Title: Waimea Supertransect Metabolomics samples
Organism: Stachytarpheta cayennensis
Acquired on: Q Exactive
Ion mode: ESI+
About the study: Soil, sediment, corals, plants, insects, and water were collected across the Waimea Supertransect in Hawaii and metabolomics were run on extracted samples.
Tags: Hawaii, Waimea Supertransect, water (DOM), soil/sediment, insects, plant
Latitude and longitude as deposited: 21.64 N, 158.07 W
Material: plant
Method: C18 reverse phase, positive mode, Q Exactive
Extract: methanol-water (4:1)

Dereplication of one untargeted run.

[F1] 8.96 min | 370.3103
81.071: 0.07 C6H9+
93.070: 0.07 C7H9+
95.086: 0.07 C7H11+
105.070: 0.25 C8H9+
109.102: 0.07 C8H13+
119.086: 0.09 C9H11+
131.086: 0.22 C10H11+
133.102: 0.08 C10H13+
145.101: 0.16 C11H13+
147.117: 0.07 C11H15+
159.117: 0.11 C12H15+
173.132: 0.07 C13H17+ loss of C12H23NO
187.148: 0.08 C14H19+ loss of C11H21NO
206.154: 0.07 C13H20NO+ loss of C12H20
218.153: 0.23 C14H20NO+ loss of C11H20
243.211: 0.07 C18H27+ loss of C7H13NO
302.248: 0.09 C20H32NO+ loss of C5H8
370.310: 1.00 precursor
Annotation: Ion formula C25H40NO+; adduct and structure open. Estimated probability 0.98.

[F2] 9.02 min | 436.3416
81.070: 0.24 C6H9+
95.086: 0.30 C7H11+
105.070: 0.39 C8H9+
107.086: 0.28 C8H11+
109.101: 0.27 C8H13+
119.086: 1.00 C9H11+
121.101: 0.32 C9H13+
123.117: 0.22 C9H15+
135.118: 0.21 C10H15+
145.102: 0.24 C11H13+
147.117: 0.35 C11H15+
149.132: 0.21 C11H17+
159.117: 0.40 C12H15+
161.132: 0.24 C12H17+
187.147: 0.23 C14H19+
201.164: 0.22 C15H21+
215.179: 0.27 C16H23+
271.242: 0.42 C20H31+ loss of C6H15NO4
Annotation: Ion formula C26H46NO4+; adduct and structure open. Likely class: Prenol lipids. Estimated probability 1.00.

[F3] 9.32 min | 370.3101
81.071: 0.08 C6H9+
95.086: 0.06 C7H11+
105.070: 0.21 C8H9+
119.086: 0.11 C9H11+
131.085: 0.32 C10H11+
133.101: 0.08 C10H13+
145.101: 0.26 C11H13+
159.117: 0.12 C12H15+
161.133: 0.07 C12H17+
173.133: 0.14 C13H17+ loss of C12H23NO
174.091: 0.06 C11H12NO+ loss of C14H28
187.148: 0.13 C14H19+ loss of C11H21NO
201.164: 0.10 C15H21+ loss of C10H19NO
218.153: 0.45 C14H20NO+ loss of C11H20
243.211: 0.15 C18H27+ loss of C7H13NO
302.247: 0.06 C20H32NO+ loss of C5H8
314.247: 0.07 C21H32NO+ loss of C4H8
370.310: 1.00 precursor
Annotation: Ion formula C25H40NO+; adduct and structure open. Estimated probability 0.98.

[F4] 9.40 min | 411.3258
81.071: 0.04
83.086: 0.08 C6H11+
95.086: 0.04 C7H11+
109.102: 0.05 C8H13+
123.117: 0.05 C9H15+
145.101: 0.06 C11H13+
173.096: 0.82 C12H13O+
175.112: 0.26 C12H15O+
187.112: 0.04
191.107: 1.00 C12H15O2+
201.127: 0.05 C14H17O+
213.128: 0.10 C15H17O+ loss of C13H26O
215.143: 0.10 C15H19O+ loss of C13H24O
267.176: 0.05
393.316: 0.34 C28H41O+ loss of H2O
411.326: 0.27 precursor
Annotation: Ion formula C28H43O2+; adduct and structure open. Likely class: Steroids and steroid derivatives. Estimated probability 1.00.

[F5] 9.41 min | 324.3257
81.070: 0.08 C6H9+
83.086: 0.13 C6H11+
85.102: 0.06 C6H13+
88.113: 0.62 C5H14N+
93.070: 0.07 C7H9+
95.086: 0.10 C7H11+
97.102: 0.12 C7H13+
107.086: 0.06 C8H11+
109.102: 0.05 C8H13+
121.102: 0.11 C9H13+
125.097: 0.05 C8H13O+ loss of C13H29N
135.117: 0.11 C10H15+ loss of C11H27NO
149.133: 0.08 C11H17+ loss of C10H25NO
163.148: 0.05 C12H19+ loss of C9H23NO
184.170: 0.09 C11H22NO+ loss of C10H20
247.242: 0.11 C18H31+ loss of C3H11NO
265.253: 0.10 C18H33O+ loss of C3H9N
324.326: 1.00 precursor
Annotation: Ion formula C21H42NO+; adduct and structure open. Estimated probability 0.99.

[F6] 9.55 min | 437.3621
81.070: 0.17 C6H9+
93.070: 0.08 C7H9+
95.086: 0.20 C7H11+
99.081: 0.08 C6H11O+
105.070: 0.13 C8H9+
109.065: 0.12 C7H9O+
109.101: 0.08 C8H13+
119.086: 0.15 C9H11+
121.101: 0.07 C9H13+
133.101: 0.09 C10H13+
147.117: 0.07 C11H15+
161.132: 0.10 C12H17+
165.127: 0.60 C11H17O+
177.128: 0.07 C12H17O+
293.283: 0.14 C20H37O+ loss of C7H12O3
373.346: 0.26 C26H45O+ loss of CH2O2 + H2O
401.341: 1.00 C27H45O2+ loss of 2 H2O
419.352: 0.85 C27H47O3+ loss of H2O
Annotation: Ion formula C27H49O4+; adduct and structure open. Estimated probability 0.99.

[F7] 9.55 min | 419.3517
81.070: 0.12 C6H9+
93.070: 0.09 C7H9+
95.086: 0.14 C7H11+
105.070: 0.12 C8H9+
107.086: 0.11 C8H11+
109.065: 0.30 C7H9O+
109.101: 0.07 C8H13+
119.086: 0.13 C9H11+
121.101: 0.06 C9H13+
133.101: 0.09 C10H13+
135.117: 0.06 C10H15+
145.101: 0.05 C11H13+
147.117: 0.08 C11H15+
165.127: 1.00 C11H17O+
175.149: 0.06 C13H19+
373.345: 0.16
401.341: 0.58 C27H45O2+ loss of H2O
419.352: 0.95 precursor
Annotation: Ion formula C27H47O3+; adduct and structure open. Estimated probability 0.99. May be an in-source fragment of F6.

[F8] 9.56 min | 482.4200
81.070: 0.09 C6H9+
95.086: 0.09 C7H11+
99.081: 0.06 C6H11O+
105.070: 0.06 C8H9+
107.086: 0.05 C8H11+
109.065: 0.04 C7H9O+
109.101: 0.05 C8H13+
119.086: 0.09 C9H11+
133.101: 0.06 C10H13+
135.117: 0.04
145.101: 0.04
161.133: 0.04 C12H17+
165.127: 0.32 C11H17O+
175.148: 0.05 C13H19+
293.283: 0.11
373.346: 0.17 C26H45O+ loss of C3H11NO3
401.341: 1.00 C27H45O2+ loss of C2H11NO2
419.352: 0.95 C27H47O3+ loss of C2H9NO
Annotation: The ion is best explained as C29H56NO4+.

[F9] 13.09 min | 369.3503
81.070: 0.44 C6H9+
83.086: 0.19 C6H11+
93.071: 0.16 C7H9+
95.086: 0.41 C7H11+
105.071: 0.23 C8H9+
107.086: 0.25 C8H11+
109.101: 0.38 C8H13+
119.086: 0.18 C9H11+
121.102: 0.23 C9H13+
123.117: 0.16 C9H15+
133.102: 0.20 C10H13+
135.117: 0.40 C10H15+
147.117: 0.75 C11H15+
149.133: 0.17 C11H17+
161.133: 0.61 C12H17+
175.149: 0.21 C13H19+ loss of C14H26
243.212: 0.19
369.351: 1.00 precursor
Annotation: Ion formula C27H45+; adduct and structure open. Likely class: Steroids and steroid derivatives. Estimated probability 1.00.
